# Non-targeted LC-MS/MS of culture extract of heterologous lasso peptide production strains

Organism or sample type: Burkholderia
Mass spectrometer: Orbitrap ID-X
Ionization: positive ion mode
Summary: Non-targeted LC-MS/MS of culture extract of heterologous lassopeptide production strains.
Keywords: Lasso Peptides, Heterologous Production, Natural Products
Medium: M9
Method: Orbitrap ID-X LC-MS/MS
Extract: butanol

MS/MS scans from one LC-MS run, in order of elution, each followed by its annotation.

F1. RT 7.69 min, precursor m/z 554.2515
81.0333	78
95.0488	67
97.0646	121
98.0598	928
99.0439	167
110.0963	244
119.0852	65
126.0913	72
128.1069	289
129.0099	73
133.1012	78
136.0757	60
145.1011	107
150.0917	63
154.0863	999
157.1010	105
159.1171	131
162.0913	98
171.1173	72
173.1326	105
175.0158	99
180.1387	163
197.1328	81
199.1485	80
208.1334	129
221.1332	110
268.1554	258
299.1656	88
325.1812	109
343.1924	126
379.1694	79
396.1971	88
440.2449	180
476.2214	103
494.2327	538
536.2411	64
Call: C28H41ClNO8+; most likely C28H40ClNO8 as [M+H]+. No structure assigned.
Peak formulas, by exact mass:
  81.0333: C5H5O+
  95.0488: C6H7O+
  97.0646: C6H9O+
  98.0598: C5H8NO+
  99.0439: C5H7O2+
  110.0963: C7H12N+
  119.0852: C9H11+
  126.0913: C7H12NO+
  128.1069: C7H14NO+
  129.0099: C6H6ClO+
  133.1012: C10H13+
  136.0757: C8H10NO+
  145.1011: C11H13+
  150.0917: C9H12NO+
  154.0863: C8H12NO2+
  157.1010: C12H13+
  159.1171: C12H15+
  162.0913: C10H12NO+
  171.1173: C13H15+
  173.1326: C13H17+
  175.0158: C7H8ClO3+
  180.1387: C11H18NO+
  197.1328: C15H17+
  199.1485: C15H19+
  208.1334: C12H18NO2+
  221.1332: C17H17+
  268.1554: C14H22NO4+
  325.1812: C18H28ClNO2+•
  440.2449: C26H34NO5+
  476.2214: C26H35ClNO5+
  536.2411: C28H39ClNO7+

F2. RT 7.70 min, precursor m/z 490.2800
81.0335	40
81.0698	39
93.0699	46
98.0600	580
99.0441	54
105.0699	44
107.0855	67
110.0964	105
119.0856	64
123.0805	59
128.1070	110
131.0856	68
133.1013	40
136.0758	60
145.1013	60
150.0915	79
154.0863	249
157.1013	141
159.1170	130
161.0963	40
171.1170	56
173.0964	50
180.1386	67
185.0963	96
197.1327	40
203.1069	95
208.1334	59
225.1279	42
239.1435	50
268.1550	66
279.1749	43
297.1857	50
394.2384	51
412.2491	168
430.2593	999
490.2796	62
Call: Composition C27H40NO7+; not identified further.
Peak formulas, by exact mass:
  81.0335: C5H5O+
  93.0699: C7H9+
  98.0600: C5H8NO+
  99.0441: C5H7O2+
  105.0699: C8H9+
  107.0855: C8H11+
  110.0964: C7H12N+
  119.0856: C9H11+
  123.0805: C8H11O+
  128.1070: C7H14NO+
  131.0856: C10H11+
  136.0758: C8H10NO+
  145.1013: C11H13+
  150.0915: C9H12NO+
  154.0863: C8H12NO2+
  157.1013: C12H13+
  159.1170: C12H15+
  161.0963: C11H13O+
  171.1170: C13H15+
  173.0964: C12H13O+
  180.1386: C11H18NO+
  185.0963: C13H13O+
  197.1327: C15H17+
  203.1069: C13H15O2+
  208.1334: C12H18NO2+
  225.1279: C16H17O+
  239.1435: C17H19O+
  268.1550: C14H22NO4+
  279.1749: C20H23O+
  297.1857: C20H25O2+
  394.2384: C25H32NO3+
  412.2491: C25H34NO4+
  430.2593: C25H36NO5+
  490.2796: C27H40NO7+ precursor

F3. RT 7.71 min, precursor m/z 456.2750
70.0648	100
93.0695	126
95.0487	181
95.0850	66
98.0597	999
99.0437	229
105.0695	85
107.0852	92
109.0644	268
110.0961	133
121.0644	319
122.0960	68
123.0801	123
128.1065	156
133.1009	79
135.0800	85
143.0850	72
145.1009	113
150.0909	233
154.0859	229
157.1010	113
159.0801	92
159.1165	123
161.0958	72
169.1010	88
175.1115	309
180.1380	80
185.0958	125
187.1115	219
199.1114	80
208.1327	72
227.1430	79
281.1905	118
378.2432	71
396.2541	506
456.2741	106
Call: Composition C27H38NO5+; not identified further.
Peak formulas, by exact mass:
  70.0648: C4H8N+
  93.0695: C7H9+
  95.0487: C6H7O+
  95.0850: C7H11+
  98.0597: C5H8NO+
  99.0437: C5H7O2+
  105.0695: C8H9+
  107.0852: C8H11+
  109.0644: C7H9O+
  110.0961: C7H12N+
  121.0644: C8H9O+
  122.0960: C8H12N+
  123.0801: C8H11O+
  128.1065: C7H14NO+
  133.1009: C10H13+
  135.0800: C9H11O+
  143.0850: C11H11+
  145.1009: C11H13+
  150.0909: C9H12NO+
  154.0859: C8H12NO2+
  157.1010: C12H13+
  159.0801: C11H11O+
  159.1165: C12H15+
  161.0958: C11H13O+
  169.1010: C13H13+
  175.1115: C12H15O+
  180.1380: C11H18NO+
  185.0958: C13H13O+
  187.1115: C13H15O+
  199.1114: C14H15O+
  208.1327: C12H18NO2+
  227.1430: C16H19O+
  281.1905: C20H25O+
  378.2432: C25H32NO2+
  396.2541: C25H34NO3+
  456.2741: C27H38NO5+ precursor

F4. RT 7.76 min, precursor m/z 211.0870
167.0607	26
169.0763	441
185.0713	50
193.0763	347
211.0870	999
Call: 1-acetyl beta carboline, C13H10N2O, [M+H]+, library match (level 2). SMILES C(C)(=O)c1nccc2c1[nH]c1ccccc12 Isomers are not excluded.
Peak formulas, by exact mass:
  167.0607: C11H7N2+
  169.0763: C11H9N2+
  185.0713: C11H9N2O+
  193.0763: C13H9N2+
  211.0870: C13H11N2O+ precursor

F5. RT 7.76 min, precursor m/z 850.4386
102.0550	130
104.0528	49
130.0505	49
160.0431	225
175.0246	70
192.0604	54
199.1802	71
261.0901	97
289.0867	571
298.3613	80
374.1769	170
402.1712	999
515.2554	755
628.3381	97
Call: No annotation.

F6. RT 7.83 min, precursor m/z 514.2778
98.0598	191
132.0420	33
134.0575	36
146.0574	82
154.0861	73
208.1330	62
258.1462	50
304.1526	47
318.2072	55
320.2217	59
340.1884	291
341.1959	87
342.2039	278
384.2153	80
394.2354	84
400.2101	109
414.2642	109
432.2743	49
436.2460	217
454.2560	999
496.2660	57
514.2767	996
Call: C27H41NNaO7+; most likely C27H41NO7 as [M+Na]+. No structure assigned.
Possible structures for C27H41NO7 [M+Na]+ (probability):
  CC(=O)OC(C)C=CC(=O)NC1CC(C)C(CC=C(C)C=CC2CC3(CO3)CC(C)(O)O2)OC1C (34%)
  CC(=O)OC(C)C=CC(=O)NC1CC(C)C(CC=C(C)C=CC2OC(C)CC3(CO3)C2O)OC1C (13%)
  CC(=O)OCC=CC(=O)NC1CC(C)C(CC=C(C)C=CC2OC(C)(C)CC3(CO3)C2O)OC1C (6%)
  CC(=O)OC(C)C=CC(=O)NC1CC(C)C(CC=C(C)C=CC2OCCC3(OC3C)C2O)OC1C (5%)
  CC(=O)OC(C)C=CC(=O)NC1CCC(CC=C(C)C=CC2OC(C)(C)CC3(CO3)C2O)OC1C (5%)
  not listed (37%)
Peak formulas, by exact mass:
  98.0598: C5H8NO+
  146.0574: C7H9NNaO+
  154.0861: C8H12NO2+
  208.1330: C12H18NO2+
  258.1462: C14H21NNaO2+
  304.1526: C15H23NNaO4+
  318.2072: C19H28NO3+
  320.2217: C19H30NO3+
  340.1884: C19H27NNaO3+
  341.1959: C18H29O6+
  342.2039: C19H29NNaO3+
  394.2354: C23H33NNaO3+
  414.2642: C25H36NO4+
  432.2743: C25H38NO5+
  436.2460: C25H35NNaO4+
  454.2560: C25H37NNaO5+
  496.2660: C27H39NNaO6+
  514.2767: C27H41NNaO7+ precursor

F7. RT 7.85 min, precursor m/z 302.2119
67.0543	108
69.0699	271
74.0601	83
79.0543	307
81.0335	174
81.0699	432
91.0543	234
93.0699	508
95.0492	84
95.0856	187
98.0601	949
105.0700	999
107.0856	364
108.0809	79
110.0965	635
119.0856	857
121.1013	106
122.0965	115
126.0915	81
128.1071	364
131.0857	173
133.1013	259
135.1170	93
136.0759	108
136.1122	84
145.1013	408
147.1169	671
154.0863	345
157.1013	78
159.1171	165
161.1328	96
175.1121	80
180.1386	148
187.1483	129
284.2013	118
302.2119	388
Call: Composition C19H28NO2+; not identified further.
Peak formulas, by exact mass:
  67.0543: C5H7+
  69.0699: C5H9+
  74.0601: C3H8NO+
  79.0543: C6H7+
  81.0335: C5H5O+
  81.0699: C6H9+
  91.0543: C7H7+
  93.0699: C7H9+
  95.0492: C6H7O+
  95.0856: C7H11+
  98.0601: C5H8NO+
  105.0700: C8H9+
  107.0856: C8H11+
  108.0809: C7H10N+
  110.0965: C7H12N+
  119.0856: C9H11+
  121.1013: C9H13+
  122.0965: C8H12N+
  126.0915: C7H12NO+
  128.1071: C7H14NO+
  131.0857: C10H11+
  133.1013: C10H13+
  135.1170: C10H15+
  136.0759: C8H10NO+
  136.1122: C9H14N+
  145.1013: C11H13+
  147.1169: C11H15+
  154.0863: C8H12NO2+
  157.1013: C12H13+
  159.1171: C12H15+
  161.1328: C12H17+
  175.1121: C12H15O+
  180.1386: C11H18NO+
  187.1483: C14H19+
  284.2013: C19H26NO+
  302.2119: C19H28NO2+ precursor

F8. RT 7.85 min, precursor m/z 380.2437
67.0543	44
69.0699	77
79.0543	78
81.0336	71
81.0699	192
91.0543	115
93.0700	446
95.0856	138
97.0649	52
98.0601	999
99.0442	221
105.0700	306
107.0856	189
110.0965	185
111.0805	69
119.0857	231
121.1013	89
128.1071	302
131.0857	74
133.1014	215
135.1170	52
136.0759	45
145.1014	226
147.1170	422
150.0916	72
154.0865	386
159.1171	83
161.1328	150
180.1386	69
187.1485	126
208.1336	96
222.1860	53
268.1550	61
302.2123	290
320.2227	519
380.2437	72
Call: C21H34NO5+; most likely C21H33NO5 as [M+H]+. No structure assigned.
Peak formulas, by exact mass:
  67.0543: C5H7+
  69.0699: C5H9+
  79.0543: C6H7+
  81.0336: C5H5O+
  81.0699: C6H9+
  91.0543: C7H7+
  93.0700: C7H9+
  95.0856: C7H11+
  97.0649: C6H9O+
  98.0601: C5H8NO+
  99.0442: C5H7O2+
  105.0700: C8H9+
  107.0856: C8H11+
  110.0965: C7H12N+
  111.0805: C7H11O+
  119.0857: C9H11+
  121.1013: C9H13+
  128.1071: C7H14NO+
  131.0857: C10H11+
  133.1014: C10H13+
  135.1170: C10H15+
  136.0759: C8H10NO+
  145.1014: C11H13+
  147.1170: C11H15+
  150.0916: C9H12NO+
  154.0865: C8H12NO2+
  159.1171: C12H15+
  161.1328: C12H17+
  180.1386: C11H18NO+
  187.1485: C14H19+
  208.1336: C12H18NO2+
  222.1860: C14H24NO+
  268.1550: C14H22NO4+
  302.2123: C19H28NO2+
  320.2227: C19H30NO3+
  380.2437: C21H34NO5+ precursor

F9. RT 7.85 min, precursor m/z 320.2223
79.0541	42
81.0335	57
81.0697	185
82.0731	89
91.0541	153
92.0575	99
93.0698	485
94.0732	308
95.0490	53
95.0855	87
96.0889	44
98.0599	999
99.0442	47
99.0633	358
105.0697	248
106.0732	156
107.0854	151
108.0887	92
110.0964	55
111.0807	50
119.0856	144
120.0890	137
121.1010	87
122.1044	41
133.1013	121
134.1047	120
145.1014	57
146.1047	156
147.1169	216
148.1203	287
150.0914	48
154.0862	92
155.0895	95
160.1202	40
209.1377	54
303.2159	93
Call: Composition C19H30NO3+; not identified further.
Peak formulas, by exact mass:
  79.0541: C6H7+
  81.0335: C5H5O+
  81.0697: C6H9+
  91.0541: C7H7+
  93.0698: C7H9+
  95.0490: C6H7O+
  95.0855: C7H11+
  98.0599: C5H8NO+
  99.0442: C5H7O2+
  105.0697: C8H9+
  107.0854: C8H11+
  110.0964: C7H12N+
  111.0807: C7H11O+
  119.0856: C9H11+
  121.1010: C9H13+
  133.1013: C10H13+
  145.1014: C11H13+
  147.1169: C11H15+
  150.0914: C9H12NO+
  154.0862: C8H12NO2+

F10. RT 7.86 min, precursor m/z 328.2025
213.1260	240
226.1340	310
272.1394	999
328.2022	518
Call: C19H26N3O2+; most likely C19H25N3O2 as [M+H]+. No structure assigned.
Peak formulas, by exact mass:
  213.1260: C13H15N3+•
  226.1340: C14H16N3+
  272.1394: C15H18N3O2+
  328.2022: C19H26N3O2+ precursor

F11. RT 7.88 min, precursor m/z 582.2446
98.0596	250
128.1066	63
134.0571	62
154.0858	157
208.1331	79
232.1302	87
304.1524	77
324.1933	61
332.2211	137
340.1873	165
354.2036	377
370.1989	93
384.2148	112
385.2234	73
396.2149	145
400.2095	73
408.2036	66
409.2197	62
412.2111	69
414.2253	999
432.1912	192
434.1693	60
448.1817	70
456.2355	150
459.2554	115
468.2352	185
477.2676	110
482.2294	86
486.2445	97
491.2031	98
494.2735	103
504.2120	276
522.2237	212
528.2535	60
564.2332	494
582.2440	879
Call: C27H42ClNNaO9+; most likely C27H42ClNO9 as [M+Na]+. No structure assigned. Class: Fatty Acyls.
Peak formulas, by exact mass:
  98.0596: C5H8NO+
  128.1066: C7H14NO+
  134.0571: C6H9NNaO+
  154.0858: C8H12NO2+
  208.1331: C12H18NO2+
  232.1302: C12H19NNaO2+
  304.1524: C15H23NNaO4+
  332.2211: C20H30NO3+
  385.2234: C20H33O7+
  409.2197: C20H34NaO7+
  432.1912: C22H32ClNNaO4+
  434.1693: C21H30ClNNaO5+
  459.2554: C21H40NaO9+
  477.2676: C24H40NNaO7+•
  504.2120: C25H36ClNNaO6+
  522.2237: C25H38ClNNaO7+
  564.2332: C27H40ClNNaO8+
  582.2440: C27H42ClNNaO9+ precursor

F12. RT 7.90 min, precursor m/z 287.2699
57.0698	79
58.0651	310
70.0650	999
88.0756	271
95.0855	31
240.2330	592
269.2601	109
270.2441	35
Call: C16H35N2O2+; most likely C16H34N2O2 as [M+H]+. No structure assigned.
Peak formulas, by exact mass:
  57.0698: C4H9+
  58.0651: C3H8N+
  70.0650: C4H8N+
  88.0756: C4H10NO+
  240.2330: C15H30NO+

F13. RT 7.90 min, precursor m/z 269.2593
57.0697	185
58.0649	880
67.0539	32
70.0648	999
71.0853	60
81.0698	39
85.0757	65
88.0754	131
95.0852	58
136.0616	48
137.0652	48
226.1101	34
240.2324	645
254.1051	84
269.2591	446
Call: Composition C16H33N2O+; not identified further.
Peak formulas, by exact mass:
  57.0697: C4H9+
  58.0649: C3H8N+
  70.0648: C4H8N+
  71.0853: C5H11+
  85.0757: C4H9N2+
  88.0754: C4H10NO+
  95.0852: C7H11+
  240.2324: C15H30NO+
  269.2591: C16H33N2O+ precursor

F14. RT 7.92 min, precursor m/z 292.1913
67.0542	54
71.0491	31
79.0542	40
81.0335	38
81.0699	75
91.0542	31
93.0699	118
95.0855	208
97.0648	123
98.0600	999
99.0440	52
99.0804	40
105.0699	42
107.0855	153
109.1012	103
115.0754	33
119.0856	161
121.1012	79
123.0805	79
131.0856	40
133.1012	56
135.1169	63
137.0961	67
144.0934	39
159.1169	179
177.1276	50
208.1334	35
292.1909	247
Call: Composition C17H26NO3+; not identified further.
Peak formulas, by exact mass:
  67.0542: C5H7+
  79.0542: C6H7+
  81.0699: C6H9+
  93.0699: C7H9+
  95.0855: C7H11+
  97.0648: C6H9O+
  98.0600: C5H8NO+
  99.0440: C5H7O2+
  99.0804: C6H11O+
  105.0699: C8H9+
  107.0855: C8H11+
  109.1012: C8H13+
  119.0856: C9H11+
  121.1012: C9H13+
  123.0805: C8H11O+
  131.0856: C10H11+
  133.1012: C10H13+
  135.1169: C10H15+
  137.0961: C9H13O+
  159.1169: C12H15+
  177.1276: C12H17O+
  292.1909: C17H26NO3+ precursor

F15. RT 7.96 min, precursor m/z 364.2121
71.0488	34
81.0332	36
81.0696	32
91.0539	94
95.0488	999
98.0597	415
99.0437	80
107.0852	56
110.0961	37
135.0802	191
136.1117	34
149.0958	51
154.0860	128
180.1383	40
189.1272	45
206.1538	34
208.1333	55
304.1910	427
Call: Composition C20H30NO5+; not identified further.
Peak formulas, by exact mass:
  91.0539: C7H7+
  95.0488: C6H7O+
  98.0597: C5H8NO+
  99.0437: C5H7O2+
  107.0852: C8H11+
  135.0802: C9H11O+
  149.0958: C10H13O+
  154.0860: C8H12NO2+
  189.1272: C13H17O+
  208.1333: C12H18NO2+
  304.1910: C18H26NO3+

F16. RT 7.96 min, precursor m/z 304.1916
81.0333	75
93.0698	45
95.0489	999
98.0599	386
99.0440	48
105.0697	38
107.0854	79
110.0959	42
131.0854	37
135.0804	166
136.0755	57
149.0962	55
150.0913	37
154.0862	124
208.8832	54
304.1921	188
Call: Composition C18H26NO3+; not identified further.
Peak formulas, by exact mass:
  81.0333: C5H5O+
  93.0698: C7H9+
  95.0489: C6H7O+
  98.0599: C5H8NO+
  99.0440: C5H7O2+
  107.0854: C8H11+
  110.0959: C7H12N+
  135.0804: C9H11O+
  136.0755: C8H10NO+
  149.0962: C10H13O+
  154.0862: C8H12NO2+
  304.1921: C18H26NO3+ precursor

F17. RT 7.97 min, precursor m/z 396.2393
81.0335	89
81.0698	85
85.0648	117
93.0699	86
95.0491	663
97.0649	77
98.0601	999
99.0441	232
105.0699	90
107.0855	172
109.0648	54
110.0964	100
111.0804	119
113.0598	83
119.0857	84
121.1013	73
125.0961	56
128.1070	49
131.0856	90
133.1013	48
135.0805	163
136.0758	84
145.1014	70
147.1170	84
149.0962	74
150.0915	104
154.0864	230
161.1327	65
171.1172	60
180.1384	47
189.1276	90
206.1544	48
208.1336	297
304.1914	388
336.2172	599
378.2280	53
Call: C21H34NO6+; most likely C21H33NO6 as [M+H]+. No structure assigned.
Peak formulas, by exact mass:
  81.0335: C5H5O+
  81.0698: C6H9+
  85.0648: C5H9O+
  93.0699: C7H9+
  95.0491: C6H7O+
  97.0649: C6H9O+
  98.0601: C5H8NO+
  99.0441: C5H7O2+
  105.0699: C8H9+
  107.0855: C8H11+
  109.0648: C7H9O+
  110.0964: C7H12N+
  111.0804: C7H11O+
  113.0598: C6H9O2+
  119.0857: C9H11+
  121.1013: C9H13+
  125.0961: C8H13O+
  128.1070: C7H14NO+
  131.0856: C10H11+
  133.1013: C10H13+
  135.0805: C9H11O+
  136.0758: C8H10NO+
  145.1014: C11H13+
  147.1170: C11H15+
  149.0962: C10H13O+
  150.0915: C9H12NO+
  154.0864: C8H12NO2+
  161.1327: C12H17+
  171.1172: C13H15+
  180.1384: C11H18NO+
  189.1276: C13H17O+
  206.1544: C13H20NO+
  208.1336: C12H18NO2+
  304.1914: C18H26NO3+
  336.2172: C19H30NO4+
  378.2280: C21H32NO5+

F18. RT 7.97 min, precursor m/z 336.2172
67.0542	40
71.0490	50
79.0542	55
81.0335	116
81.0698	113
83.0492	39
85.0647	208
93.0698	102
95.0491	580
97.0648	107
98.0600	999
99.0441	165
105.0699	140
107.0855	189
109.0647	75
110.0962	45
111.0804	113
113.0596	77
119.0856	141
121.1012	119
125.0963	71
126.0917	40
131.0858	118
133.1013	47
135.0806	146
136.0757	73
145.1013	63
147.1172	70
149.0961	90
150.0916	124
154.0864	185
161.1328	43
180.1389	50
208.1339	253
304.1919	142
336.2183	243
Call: Composition C19H30NO4+; not identified further.
Peak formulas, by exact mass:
  67.0542: C5H7+
  71.0490: C4H7O+
  79.0542: C6H7+
  81.0335: C5H5O+
  81.0698: C6H9+
  85.0647: C5H9O+
  93.0698: C7H9+
  95.0491: C6H7O+
  97.0648: C6H9O+
  98.0600: C5H8NO+
  99.0441: C5H7O2+
  105.0699: C8H9+
  107.0855: C8H11+
  109.0647: C7H9O+
  110.0962: C7H12N+
  111.0804: C7H11O+
  113.0596: C6H9O2+
  119.0856: C9H11+
  121.1012: C9H13+
  125.0963: C8H13O+
  126.0917: C7H12NO+
  131.0858: C10H11+
  133.1013: C10H13+
  135.0806: C9H11O+
  136.0757: C8H10NO+
  145.1013: C11H13+
  147.1172: C11H15+
  149.0961: C10H13O+
  150.0916: C9H12NO+
  154.0864: C8H12NO2+
  161.1328: C12H17+
  180.1389: C11H18NO+
  208.1339: C12H18NO2+
  304.1919: C18H26NO3+
  336.2183: C19H30NO4+ precursor
